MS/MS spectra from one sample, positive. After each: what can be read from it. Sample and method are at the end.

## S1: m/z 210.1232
56.0497 | 55 [C3H6N+]
70.0651 | 17 [C4H8N+]
84.0443 | 22 [C4H6NO+]
104.0260 | 63 [C7H4O+•]
116.0705 | 26 [C5H10NO2+ (loss of C5H6N2)]
136.0426 | 35
140.0704 | 20 [C7H10NO2+ (loss of C3H6N2)]
149.0476 | 13 [C8H7NO2+•]
150.0313 | 7
164.0376 | 5
164.0584 | 15 [C8H8N2O2+•]
167.0581 | 18
182.0480 | 22
192.0480 | 5
192.1129 | 85 [C10H14N3O+ (loss of H2O)]
210.1233 | 100 [precursor]
Which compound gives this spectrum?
Composition C10H16N3O2+; not identified further. (p = 0.94). RT = 162 s

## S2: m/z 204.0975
60.0810 | 25 [C3H10N+]
85.0283 | 100 [C4H5O2+]
144.1017 | 4
145.0494 | 37 [C6H9O4+ (loss of CH5N3)]
Best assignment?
Composition C7H14N3O4+; not identified further. Another ion of the same compound would help confirm this. (p = 0.93). RT = 163 s

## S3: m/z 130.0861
56.0497 | 6 [C3H6N+ (loss of C3H6O2)]
70.0651 | 100 [C4H8N+ (loss of C2H4O2)]
70.9416 | 5
71.0491 | 8 [C4H7O+ (loss of C2H5NO)]
84.0443 | 75 [C4H6NO+ (loss of C2H6O)]
84.0806 | 80 [C5H10N+ (loss of CH2O2)]
97.0074 | 12
112.0867 | 10
130.0861 | 55 [precursor]
Best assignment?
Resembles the [M+H]+ spectrum of 5-propyloxolan-2-one (CCCC1CCC(=O)O1, m/z 129.0910); the precursor differs by +N -CH. (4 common, 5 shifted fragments) Formula C6H11NO2, [M+H]+. The formula is firmer than the structure. RT = 165 s

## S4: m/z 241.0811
84.0443 | 100 [C4H6NO+]
130.0498 | 51 [C5H8NO3+]
241.0796 | 35 [precursor]
What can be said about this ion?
Composition C10H13N2O5+; not identified further. (p = 0.99). RT = 170 s

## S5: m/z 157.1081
53.9393 | 13
70.0651 | 100 [C4H8N+ (loss of C2H5N3O)]
112.0868 | 85 [C5H10N3+ (loss of CH3NO)]
115.9637 | 6
116.9661 | 9
126.9550 | 12
128.9629 | 9
133.9498 | 6
144.9660 | 13
146.9735 | 7
151.9604 | 11
157.1080 | 39 [precursor]
What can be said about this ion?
Composition C6H13N4O+; not identified further. (p = 0.94). RT = 184 s.
Chance of each structure: 30% Arginine, NC(N)=NCCCC(N)C(=O)O as [M+H-H2O]+; 5% 1-carbamimidoylpyrrolidine-2-carboxamide, N=C(N)N1CCCC1C(N)=O as [M+H]+; 65% not listed

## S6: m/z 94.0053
53.0389 | 2
57.9350 | 2
59.0367 | 3
61.0285 | 2
64.9359 | 2
75.9947 | 16 [C2H3ClN+ (loss of H2O)]
91.0149 | 2
94.0053 | 100 [precursor]
Annotation?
C2H5ClNO+; most likely C2H4ClNO as [M+H]+. No structure assigned. (p = 0.93). RT = 186 s.
Chance of each structure for C2H4ClNO [M+H]+: 41% Chloroacetamide, NC(=O)CCl; 20% N-chloroacetamide, CC(=O)NCl; 4% 2-amino-2-chloroacetaldehyde, NC(Cl)C=O; 35% not listed

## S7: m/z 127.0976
53.0389 | 5
53.9394 | 6
55.0181 | 8
57.9349 | 4
68.0496 | 8 [C4H6N+ (loss of CH5N3)]
71.0491 | 10
72.9371 | 6
81.0334 | 8
85.0759 | 100 [C4H9N2+ (loss of CH2N2)]
99.0440 | 11
109.0283 | 11
110.0712 | 32 [C5H8N3+ (loss of NH3)]
127.0976 | 68 [precursor]
Identity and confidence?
C5H11N4+; most likely C5H10N4 as [M+H]+. No structure assigned. (p = 0.91). RT = 212 s.
Chance of each structure for C5H10N4 [M+H]+: 32% 2-(3-cyanopropyl)guanidine, N#CCCCN=C(N)N; 6% N=C(N)N1CCCC1=N (in silico); 4% 5-methyl-4,5-dihydropyrimidine-2,6-diamine, CC1CN=C(N)N=C1N; 58% not listed

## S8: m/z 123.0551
53.0390 | 2 [C4H5+ (loss of C2H2N2O)]
54.0341 | 1 [C3H4N+ (loss of C3H3NO)]
55.0180 | 2 [C3H3O+ (loss of C3H4N2)]
59.0852 | 1
67.0542 | 4 [C5H7+ (loss of CN2O)]
79.0540 | 5
80.0493 | 5 [C5H6N+ (loss of HNCO)]
81.0447 | 24 [C4H5N2+ (loss of C2H2O)]
81.0698 | 6
85.9159 | 2
94.1210 | 2
95.0490 | 14
95.0602 | 4 [C5H7N2+ (loss of CO)]
95.0852 | 3
96.0441 | 2 [C5H6NO+ (loss of HCN)]
105.0027 | 1
105.0108 | 2
123.0551 | 100 [precursor]
Best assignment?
Composition C6H7N2O+; not identified further. (p = 1.00). RT = 218 s.
Chance of each structure: 30% imidazole propionate, O=C(O)CCc1c[nH]cn1 as [M+H-H2O]+; 5% 2-Acetylpyrazine, CC(=O)c1cnccn1 as [M+H]+; 65% not listed

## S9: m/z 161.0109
90.9474 | 5
105.0697 | 5
115.0056 | 100 [C4H4ClN2+ (loss of CH2O2)]
116.9743 | 5 [C4H2ClO2+ (loss of CH4N2)]
119.0856 | 4
132.9696 | 9
133.0647 | 5
150.9801 | 8
161.0113 | 41 [precursor]
What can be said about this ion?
C5H6ClN2O2+; most likely C5H5ClN2O2 as [M+H]+. No structure assigned. (p = 0.92). RT = 327 s.
Chance of each structure for C5H5ClN2O2 [M+H]+: 14% 2-(4-chloropyrazol-1-yl)acetic acid, O=C(O)Cn1cc(Cl)cn1; 86% not listed

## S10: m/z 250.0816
204.0764 | 44 [C10H10N3O2+ (loss of CH2O2)]
232.0711 | 100 [C11H10N3O3+ (loss of H2O)]
250.0815 | 38 [precursor]
Annotation?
C11H12N3O4+; most likely C11H11N3O4 as [M+H]+. No structure assigned. (p = 0.83). RT = 427 s.
Chance of each structure for C11H11N3O4 [M+H]+: 21% CC(C)c1cc(C(=O)O)nc2[nH]c(=O)[nH]c(=O)c12; 79% not listed

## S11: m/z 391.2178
72.0807 | 6 [C4H10N+]
74.0600 | 29 [C3H8NO+]
149.0234 | 19 [C8H5O3+]
173.0920 | 10 [C7H13N2O3+]
173.1281 | 95 [C8H17N2O2+]
191.1023 | 100 [C7H15N2O4+]
201.1230 | 50 [C9H17N2O3+]
272.1603 | 5 [C12H22N3O4+]
302.1703 | 9 [C13H24N3O5+ (loss of C3H7NO2)]
373.2064 | 13 [C16H29N4O6+ (loss of H2O)]
What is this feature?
C16H31N4O7+; most likely C16H30N4O7 as [M+H]+. No structure assigned. (p = 0.96). RT = 442 s

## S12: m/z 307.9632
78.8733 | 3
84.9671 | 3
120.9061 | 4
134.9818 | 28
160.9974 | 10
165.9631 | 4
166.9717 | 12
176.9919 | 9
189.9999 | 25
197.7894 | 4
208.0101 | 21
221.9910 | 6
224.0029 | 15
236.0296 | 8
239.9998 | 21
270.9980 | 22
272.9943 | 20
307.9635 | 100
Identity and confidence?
No confident match or formula. RT = 443 s

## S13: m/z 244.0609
71.0603 | 9
95.9254 | 3
174.0081 | 5
177.1749 | 3
208.0839 | 4
226.0505 | 50 [C8H13NNaO3S+ (loss of H2O)]
226.0711 | 3
226.8030 | 3
244.0611 | 100 [precursor]
Annotation?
C8H15NNaO4S+; most likely C8H15NO4S as [M+Na]+. No structure assigned. Another ion of the same compound would help confirm this. (p = 0.93). RT = 445 s

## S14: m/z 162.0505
76.0392 | 31 [C2H6NO2+ (loss of C2H2N2O2)]
83.9821 | 9
87.0188 | 20 [C2H3N2O2+ (loss of C2H5NO2)]
102.0548 | 9
116.0702 | 11
116.9715 | 11
119.0450 | 100 [C3H7N2O3+ (loss of HNCO)]
130.0246 | 34 [C3H4N3O3+ (loss of CH4O)]
134.0596 | 18
138.9858 | 15
144.0655 | 17
145.0246 | 13 [C4H5N2O4+ (loss of NH3)]
162.0544 | 78
What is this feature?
C4H8N3O4+; most likely C4H7N3O4 as [M+H]+. No structure assigned. (p = 0.91). RT = 445 s.
Chance of each structure for C4H7N3O4 [M+H]+: 24% methyl N-(carbamoylcarbamoyl)carbamate, COC(=O)NC(=O)NC(N)=O; 4% 2-(carbamoylcarbamoylamino)acetic acid, NC(=O)NC(=O)NCC(=O)O; 72% not listed

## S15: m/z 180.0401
136.0504 | 37 [C6H6N3O+ (loss of CO2)]
152.0704 | 2
162.0295 | 50 [C7H4N3O2+ (loss of H2O)]
180.0401 | 100 [precursor]
Best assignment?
C7H6N3O3+; most likely C7H5N3O3 as [M+H]+. No structure assigned. (p = 0.86). RT = 449 s

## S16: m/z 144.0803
98.0599 | 7
103.0541 | 100 [C8H7+ (loss of C2H3N)]
130.0497 | 11
Annotation?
Composition C10H10N+; not identified further. (p = 0.94). RT = 451 s

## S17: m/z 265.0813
59.0034 | 7
130.0647 | 15 [C9H8N+]
132.0442 | 11 [C8H6NO+]
146.0597 | 31 [C9H8NO+]
157.0759 | 14 [C10H9N2+]
158.0600 | 100 [C10H8NO+]
173.0707 | 29 [C10H9N2O+ (loss of C2H4O4)]
174.0549 | 24 [C10H8NO2+ (loss of C2H5NO3)]
175.0863 | 24 [C10H11N2O+ (loss of C2H2O4)]
201.0652 | 27 [C11H9N2O2+ (loss of CH2O2 + H2O)]
202.0495 | 98 [C11H8NO3+ (loss of CH5NO2)]
219.0759 | 26 [C11H11N2O3+ (loss of CH2O2)]
229.0609 | 7 [C12H9N2O3+ (loss of 2 H2O)]
247.0703 | 16 [C12H11N2O4+ (loss of H2O)]
Which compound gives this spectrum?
C12H13N2O5+; most likely C12H12N2O5 as [M+H]+. No structure assigned. (p = 0.98). RT = 452 s.
Chance of each structure for C12H12N2O5 [M+H]+: 15% NC(CC1(C(=O)O)C(=O)Nc2ccccc21)C(=O)O (in silico); 85% not listed

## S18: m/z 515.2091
70.0288 | 16 [C3H4NO+]
72.0807 | 100 [C4H10N+]
87.0553 | 20 [C3H7N2O+]
189.0509 | 10
214.0338 | 13 [C8H8NO6+]
214.1180 | 18 [C9H16N3O3+]
231.0604 | 40 [C8H11N2O6+]
240.1337 | 54 [C11H18N3O3+]
248.0872 | 48 [C8H14N3O6+]
268.1282 | 34 [C12H18N3O4+]
312.1194 | 12 [C13H18N3O6+]
330.1291 | 10 [C13H20N3O7+]
337.1490 | 25
354.1767 | 9
355.1582 | 9
382.1735 | 21
383.1548 | 20 [C16H23N4O7+]
480.1731 | 12 [C20H26N5O9+ (loss of H2O + NH3)]
Identity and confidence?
C20H31N6O10+; most likely C20H30N6O10 as [M+H]+. No structure assigned. Likely class: Polypeptides. (p = 0.98). RT = 455 s.
Chance of each structure for C20H30N6O10 [M+H]+: 17% CC(C)C(NC(=O)CNC(=O)C1CCC(=O)N1)C(=O)NC(CC(N)=O)C(=O)NC(CC(=O)O)C(=O)O (in silico); 83% not listed

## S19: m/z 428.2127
84.0440 | 6 [C4H6NO+]
101.0708 | 7 [C4H9N2O+]
102.0548 | 6 [C4H8NO2+]
130.0497 | 27 [C5H8NO3+]
147.0762 | 100 [C5H11N2O3+]
183.1128 | 15 [C9H15N2O2+]
200.1028 | 5 [C8H14N3O3+]
201.0868 | 20 [C8H13N2O4+]
218.1131 | 56 [C8H16N3O4+]
282.1444 | 7 [C13H20N3O4+]
Identity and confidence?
C18H30N5O7+; most likely C18H29N5O7 as [M+H]+. No structure assigned. Likely class: Polypeptides. (p = 1.00). RT = 464 s.
Chance of each structure for C18H29N5O7 [M+H]+: 14% CC(NC(=O)C(NC(=O)C1CCC(=O)N1)C(C)C)C(=O)NC(CCC(N)=O)C(=O)O (in silico); 86% not listed

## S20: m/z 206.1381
58.0654 | 8 [C3H8N+]
74.0235 | 6 [C2H4NO2+]
76.0756 | 73 [C3H10NO+]
85.0647 | 3 [C5H9O+]
92.0818 | 4
95.0488 | 4 [C6H7O+]
102.0549 | 20 [C4H8NO2+]
103.0754 | 7 [C5H11O2+]
116.0526 | 13
170.1174 | 14 [C9H16NO2+ (loss of 2 H2O)]
188.1278 | 32 [C9H18NO3+ (loss of H2O)]
206.1384 | 100 [precursor]
What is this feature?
Dexpanthenol, C9H19NO4, [M+H]+, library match (level 2). SMILES C(O)(C(=O)NCCCO)C(C)(C)CO. RT = 464 s

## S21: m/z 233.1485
60.0812 | 6
74.0600 | 100 [C3H8NO+]
85.0283 | 38 [C4H5O2+]
86.0315 | 16
86.0963 | 7 [C5H12N+]
132.1018 | 32 [C6H14NO2+]
173.0813 | 7
174.0840 | 15
187.1442 | 21 [C9H19N2O2+ (loss of CH2O2)]
195.0850 | 7
204.0421 | 9
215.1373 | 5
Annotation?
Level 3: C10H20N2O4 | [M+H]+ | Threonylleucine or isomer | CC(C)CC(NC(=O)C(N)C(C)O)C(=O)O. RT = 472 s

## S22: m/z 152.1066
91.0541 | 78 [C7H7+ (loss of C2H7NO)]
110.0598 | 100 [C6H8NO+ (loss of C3H6)]
134.0599 | 5
152.1064 | 24 [precursor]
What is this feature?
C9H14NO+; most likely C9H13NO as [M+H]+. No structure assigned. (p = 0.91). RT = 489 s

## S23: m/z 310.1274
60.0810 | 17 [C3H10N+]
85.0283 | 37 [C4H5O2+]
103.0389 | 25 [C4H7O3+]
144.1020 | 5 [C7H14NO2+]
149.0232 | 41 [C8H5O3+]
167.0338 | 5 [C8H7O4+]
226.0191 | 9
233.0448 | 4 [C12H9O5+ (loss of C3H11NO)]
244.0285 | 2
251.0544 | 13 [C12H11O6+ (loss of C3H9N)]
268.0654 | 2
310.1280 | 100 [precursor]
Annotation?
C15H20NO6+; most likely C15H19NO6 as [M+H]+. No structure assigned. (p = 0.92). RT = 497 s.
Chance of each structure for C15H19NO6 [M+H]+: 17% C[N+](C)(C)CC(CC(=O)[O-])OC(=O)c1ccccc1C(=O)O (in silico); 83% not listed

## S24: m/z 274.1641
58.0653 | 5 [C3H8N+]
72.0808 | 4 [C4H10N+]
74.0599 | 72 [C3H8NO+]
100.0755 | 13 [C5H10NO+]
123.1162 | 8 [C9H15+]
156.1379 | 18 [C9H18NO+]
274.1642 | 100 [precursor]
Identity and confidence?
C13H24NO5+; most likely C13H23NO5 as [M+H]+. No structure assigned. (p = 0.99). RT = 529 s.
Chance of each structure for C13H23NO5 [M+H]+: 42% CC1(C)CC(OC(=O)CCC(=O)O)CC(C)(C)N1O; 17% CC(C(=O)O)C(=O)OC1CC(C)(C)N(O)C(C)(C)C1; 6% CC1(C)CCC(OC(=O)CCC(=O)O)C(C)(C)N1O; 5% 1-O-ethyl 2-O-(1-hydroxy-2,2,6,6-tetramethylpiperidin-4-yl), CCOC(=O)C(=O)OC1CC(C)(C)N(O)C(C)(C)C1; 5% CC1(C)C(O)CCN(OC(=O)CCC(=O)O)C1(C)C; 25% not listed

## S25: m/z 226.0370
82.0004 | 1
140.0152 | 1
162.0659 | 15 [C8H8N3O+ (loss of CHClO)]
180.1620 | 1
190.0609 | 13 [C9H8N3O2+ (loss of HCl)]
198.0423 | 10 [C8H9ClN3O+ (loss of CO)]
226.0372 | 100 [precursor]
Best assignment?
C9H9ClN3O2+; most likely C9H8ClN3O2 as [M+H]+. No structure assigned. (p = 0.94). RT = 529 s

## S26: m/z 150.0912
90.9032 | 8
91.0543 | 13 [C7H7+ (loss of C2H5NO)]
99.0032 | 9
105.0697 | 8 [C8H9+ (loss of CH3NO)]
105.9629 | 7
118.0414 | 7
118.0649 | 100 [C8H8N+ (loss of CH4O)]
122.0191 | 15
150.0909 | 44 [precursor]
Which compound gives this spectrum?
Composition C9H12NO+; not identified further. (p = 0.94). RT = 546 s

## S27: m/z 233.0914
62.9818 | 17
68.0496 | 11 [C4H6N+]
74.0601 | 9 [C3H8NO+]
85.0759 | 73 [C4H9N2+]
92.0805 | 4
105.0333 | 6 [C7H5O+]
148.0392 | 5 [C8H6NO2+ (loss of C4H7NO)]
149.0233 | 46 [C8H5O3+ (loss of C4H8N2)]
172.0754 | 5 [C11H10NO+ (loss of CH3NO2)]
209.9822 | 5
215.0812 | 100 [C12H11N2O2+ (loss of H2O)]
233.0917 | 5 [precursor]
Identity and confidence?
C12H13N2O3+; most likely C12H12N2O3 as [M+H]+. No structure assigned. (p = 0.88). RT = 554 s.
Chance of each structure for C12H12N2O3 [M+H]+: 22% nalidixic acid, CCn1cc(C(=O)O)c(=O)c2ccc(C)nc21; 78% not listed

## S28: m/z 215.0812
68.0495 | 7 [C4H6N+]
72.0807 | 2
74.0963 | 3
86.0961 | 2
92.0811 | 1
105.0333 | 9 [C7H5O+]
130.0286 | 15
142.1228 | 2
148.0391 | 15 [C8H6NO2+ (loss of C4H5N)]
159.1492 | 4
172.0755 | 5 [C11H10NO+ (loss of HNCO)]
188.0705 | 2 [C11H10NO2+ (loss of HCN)]
197.0700 | 2 [C12H9N2O+ (loss of H2O)]
200.8623 | 1
215.0811 | 100 [precursor]
What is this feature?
Composition C12H11N2O2+; not identified further. (p = 0.99). RT = 555 s

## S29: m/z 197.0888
69.0699 | 14 [C5H9+]
71.0855 | 9 [C5H11+]
72.0807 | 10 [C4H10N+]
84.0444 | 82 [C4H6NO+]
86.0964 | 92 [C5H12N+]
95.0603 | 8 [C5H7N2+]
99.0552 | 33 [C4H7N2O+ (loss of C3H7NaO2)]
99.0806 | 8 [C6H11O+ (loss of CH3N2NaO2)]
121.0045 | 16
129.0654 | 43 [C5H9N2O2+ (loss of C2H5NaO)]
130.0098 | 54
139.0153 | 32
141.0661 | 11 [C6H9N2O2+ (loss of CH5NaO)]
154.0837 | 100 [C6H13NNaO2+ (loss of HNCO)]
155.9735 | 11
169.1332 | 9
195.0124 | 63
197.0900 | 60 [precursor]
Identity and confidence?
C7H14N2NaO3+; most likely C7H14N2O3 as [M+Na]+. No structure assigned. Another ion of the same compound would help confirm this. (p = 0.91). RT = 558 s

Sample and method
Sample origin: Homo sapiens
Method: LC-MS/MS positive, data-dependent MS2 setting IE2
Material: serum (reference material SRM 909c)
Project: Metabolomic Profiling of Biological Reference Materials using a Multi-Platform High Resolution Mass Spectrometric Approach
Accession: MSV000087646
